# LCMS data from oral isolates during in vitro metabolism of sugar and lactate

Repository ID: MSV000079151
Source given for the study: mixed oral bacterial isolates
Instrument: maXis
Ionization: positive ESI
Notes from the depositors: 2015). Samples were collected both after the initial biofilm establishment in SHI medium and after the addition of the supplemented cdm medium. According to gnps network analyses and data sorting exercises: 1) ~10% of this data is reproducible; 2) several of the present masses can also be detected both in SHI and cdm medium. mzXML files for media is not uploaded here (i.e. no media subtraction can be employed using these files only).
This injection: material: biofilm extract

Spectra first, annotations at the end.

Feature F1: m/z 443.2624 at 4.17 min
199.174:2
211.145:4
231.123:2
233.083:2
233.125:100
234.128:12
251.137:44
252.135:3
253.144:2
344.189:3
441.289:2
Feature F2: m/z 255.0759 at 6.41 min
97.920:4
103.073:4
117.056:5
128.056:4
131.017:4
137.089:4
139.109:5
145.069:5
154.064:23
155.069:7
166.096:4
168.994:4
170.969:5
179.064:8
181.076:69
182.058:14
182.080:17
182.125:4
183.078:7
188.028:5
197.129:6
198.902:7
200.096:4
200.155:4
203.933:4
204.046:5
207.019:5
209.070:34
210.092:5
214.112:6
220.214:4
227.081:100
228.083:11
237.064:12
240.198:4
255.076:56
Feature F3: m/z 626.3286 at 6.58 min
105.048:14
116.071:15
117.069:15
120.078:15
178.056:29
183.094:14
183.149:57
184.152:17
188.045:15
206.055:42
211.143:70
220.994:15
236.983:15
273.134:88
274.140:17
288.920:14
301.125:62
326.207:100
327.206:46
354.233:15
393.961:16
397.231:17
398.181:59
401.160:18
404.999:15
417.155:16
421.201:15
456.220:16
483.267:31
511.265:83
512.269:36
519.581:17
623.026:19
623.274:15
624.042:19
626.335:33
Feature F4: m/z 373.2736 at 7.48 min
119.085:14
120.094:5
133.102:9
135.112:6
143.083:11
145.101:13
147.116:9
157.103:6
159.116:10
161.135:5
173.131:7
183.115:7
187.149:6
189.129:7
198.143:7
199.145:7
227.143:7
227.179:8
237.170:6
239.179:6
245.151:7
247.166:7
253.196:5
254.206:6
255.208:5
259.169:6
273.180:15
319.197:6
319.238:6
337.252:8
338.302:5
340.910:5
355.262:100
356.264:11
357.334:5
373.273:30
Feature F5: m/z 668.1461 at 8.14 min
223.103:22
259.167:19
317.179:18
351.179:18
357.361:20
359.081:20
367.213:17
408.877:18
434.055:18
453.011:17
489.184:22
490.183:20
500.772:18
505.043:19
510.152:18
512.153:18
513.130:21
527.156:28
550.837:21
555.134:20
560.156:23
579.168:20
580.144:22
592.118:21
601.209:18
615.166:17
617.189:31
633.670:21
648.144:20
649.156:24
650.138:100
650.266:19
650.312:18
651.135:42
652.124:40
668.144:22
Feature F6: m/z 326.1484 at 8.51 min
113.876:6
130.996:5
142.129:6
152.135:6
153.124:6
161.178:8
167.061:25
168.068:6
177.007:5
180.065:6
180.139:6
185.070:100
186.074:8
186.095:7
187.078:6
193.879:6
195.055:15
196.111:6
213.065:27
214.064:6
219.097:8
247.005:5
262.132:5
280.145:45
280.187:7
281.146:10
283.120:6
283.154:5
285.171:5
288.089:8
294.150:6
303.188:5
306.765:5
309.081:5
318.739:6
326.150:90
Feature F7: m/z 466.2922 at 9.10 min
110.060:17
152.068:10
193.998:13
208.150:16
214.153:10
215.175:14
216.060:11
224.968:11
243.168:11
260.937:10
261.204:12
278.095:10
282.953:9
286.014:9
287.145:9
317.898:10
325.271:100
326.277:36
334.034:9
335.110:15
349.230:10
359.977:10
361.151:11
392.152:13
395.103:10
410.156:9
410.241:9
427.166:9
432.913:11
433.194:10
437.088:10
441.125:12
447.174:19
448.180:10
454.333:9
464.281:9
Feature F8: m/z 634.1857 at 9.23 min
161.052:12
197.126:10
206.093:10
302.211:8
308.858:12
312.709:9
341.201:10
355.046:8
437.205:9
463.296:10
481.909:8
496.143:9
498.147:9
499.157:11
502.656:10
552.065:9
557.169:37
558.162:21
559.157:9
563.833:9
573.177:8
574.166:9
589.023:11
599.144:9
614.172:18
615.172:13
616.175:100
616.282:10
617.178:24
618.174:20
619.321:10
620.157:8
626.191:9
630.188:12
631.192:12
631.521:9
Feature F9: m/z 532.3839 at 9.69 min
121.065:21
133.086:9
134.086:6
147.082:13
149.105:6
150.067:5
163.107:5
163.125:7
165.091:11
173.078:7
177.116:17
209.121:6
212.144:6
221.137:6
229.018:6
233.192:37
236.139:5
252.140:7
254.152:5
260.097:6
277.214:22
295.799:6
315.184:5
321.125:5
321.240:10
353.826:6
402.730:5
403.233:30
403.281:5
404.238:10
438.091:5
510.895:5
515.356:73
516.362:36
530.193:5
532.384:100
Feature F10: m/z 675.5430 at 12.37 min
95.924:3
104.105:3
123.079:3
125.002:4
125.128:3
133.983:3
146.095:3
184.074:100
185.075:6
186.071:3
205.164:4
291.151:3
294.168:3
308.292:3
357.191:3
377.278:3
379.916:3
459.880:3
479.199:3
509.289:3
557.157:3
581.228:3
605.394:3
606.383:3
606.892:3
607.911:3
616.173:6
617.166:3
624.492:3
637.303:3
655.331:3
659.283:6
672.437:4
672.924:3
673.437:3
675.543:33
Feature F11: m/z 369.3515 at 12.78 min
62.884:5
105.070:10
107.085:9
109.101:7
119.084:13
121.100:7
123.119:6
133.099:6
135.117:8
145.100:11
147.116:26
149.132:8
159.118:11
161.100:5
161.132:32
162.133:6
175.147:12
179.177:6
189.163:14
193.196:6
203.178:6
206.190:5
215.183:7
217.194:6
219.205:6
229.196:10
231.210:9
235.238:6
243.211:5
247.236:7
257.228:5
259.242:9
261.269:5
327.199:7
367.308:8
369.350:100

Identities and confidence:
F1 (443.2624): The ion is C22H36N4NaO4+.
F2 (255.0759): Ion C14H11N2O3+, likely [M+H]+ of C14H10N2O3; structure open.
Fragment ions: 154.064 C11H8N+; 181.076 C12H9N2+ (loss of C2H2O3); 182.058 C12H8NO+ (loss of C2H3NO2); 209.070 C13H9N2O+ (loss of CH2O2); 227.081 C13H11N2O2+ (loss of CO); 237.064 C14H9N2O2+ (loss of H2O); 255.076 precursor
Chance of each structure for C14H10N2O3 [M+H]+: 9H-Pyrido(3,4-b)indole-3-carboxylic acid, 1-acetyl-, CC(=O)c1nc(C(=O)O)cc2c1[nH]c1ccccc12: 15%; O=C(O)c1cc2c([nH]c3ccccc32)c(C=CO)n1 (in silico): 10%; other: 75%
F3 (626.3286): Ion C31H44N7O7+, likely [M+H]+ of C31H43N7O7; structure open.
Fragment ions: 116.071 C5H10NO2+; 117.069 C9H9+; 183.149 C10H19N2O+; 188.045 C9H6N3O2+; 206.055 C9H8N3O3+; 211.143 C11H19N2O2+; 354.233 C13H32N5O6+; 483.267 C25H35N6O4+; 626.335 precursor
F4 (373.2736): Ion formula probably C24H37O3+.
Fragment ions: 119.085 C9H11+; 133.102 C10H13+; 145.101 C11H13+; 147.116 C11H15+; 159.116 C12H15+; 173.131 C13H17+; 183.115 C14H15+; 187.149 C14H19+; 189.129 C13H17O+; 227.143 C16H19O+; 227.179 C17H23+; 239.179 C18H23+; 245.151 C16H21O2+; 247.166 C16H23O2+; 253.196 C19H25+; 255.208 C19H27+; 259.169 C17H23O2+; 319.238 C24H31+ (loss of 3 H2O); 337.252 C24H33O+ (loss of 2 H2O); 355.262 C24H35O2+ (loss of H2O); 373.273 precursor
F5 (668.1461): Level 4: C26H32F2NO15S+.
Fragment ions: 579.168 C24H32FO15+ (loss of C2FNS); 648.144 C26H31FNO15S+ (loss of HF); 650.138 C26H30F2NO14S+ (loss of H2O); 668.144 precursor
F6 (326.1484): Ion C18H20N3O3+, likely [M+H]+ of C18H19N3O3; structure open.
Fragment ions: 167.061 C11H7N2+; 180.065 C9H10NO3+; 185.070 C11H9N2O+; 195.055 C12H7N2O+; 196.111 C14H14N+; 213.065 C12H9N2O2+; 262.132 C17H16N3+ (loss of CH2O2 + H2O); 280.145 C17H18N3O+ (loss of CH2O2); 326.150 precursor
Chance of each structure for C18H19N3O3 [M+H]+: CC(C)CC(NC(=O)c1cc2c(cn1)[nH]c1ccccc12)C(=O)O: 51%; CCC(C)C(NC(=O)c1cc2c(cn1)[nH]c1ccccc12)C(=O)O: 7%; other: 42%
F7 (466.2922): Lipid: LPE 17:1 (C22H44NO7P, [M+H]+).
Fragment ions: 110.060 C6H8NO+; 261.204 C14H29O4+; 325.271 C20H37O3+
F8 (634.1857): Level 4: C26H30F3N3O12 | [M+H]+.
Fragment ions: 574.166 C24H27F3N3O10+ (loss of C2H4O2); 599.144 C26H26F3N2O11+ (loss of H2O + NH3); 614.172 C26H30F2N3O12+ (loss of HF); 616.175 C26H29F3N3O11+ (loss of H2O)
F9 (532.3839): The ion is C28H54NO8+.
Fragment ions: 121.065 C8H9O+; 147.082 C10H11O+; 165.091 C10H13O2+; 212.144 C15H18N+; 233.192 C16H25O+; 252.140 C17H18NO+; 254.152 C17H20NO+; 277.214 C18H29O2+; 403.233 C20H35O8+; 403.281 C25H39O4+; 515.356 C28H51O8+ (loss of NH3); 532.384 precursor
F10 (675.5430): Level 3: SM 32:1;O2 | C37H75N2O6P | [M+H]+.
F11 (369.3515): The ion is C27H45+. Likely class: Steroids and steroid derivatives.
Fragment ions: 105.070 C8H9+; 107.085 C8H11+; 109.101 C8H13+; 119.084 C9H11+; 121.100 C9H13+; 133.099 C10H13+; 135.117 C10H15+; 145.100 C11H13+; 147.116 C11H15+; 149.132 C11H17+; 159.118 C12H15+; 161.132 C12H17+; 175.147 C13H19+; 189.163 C14H21+; 193.196 C14H25+; 203.178 C15H23+; 217.194 C16H25+; 229.196 C17H25+; 231.210 C17H27+; 243.211 C18H27+; 257.228 C19H29+; 259.242 C19H31+; 369.350 precursor
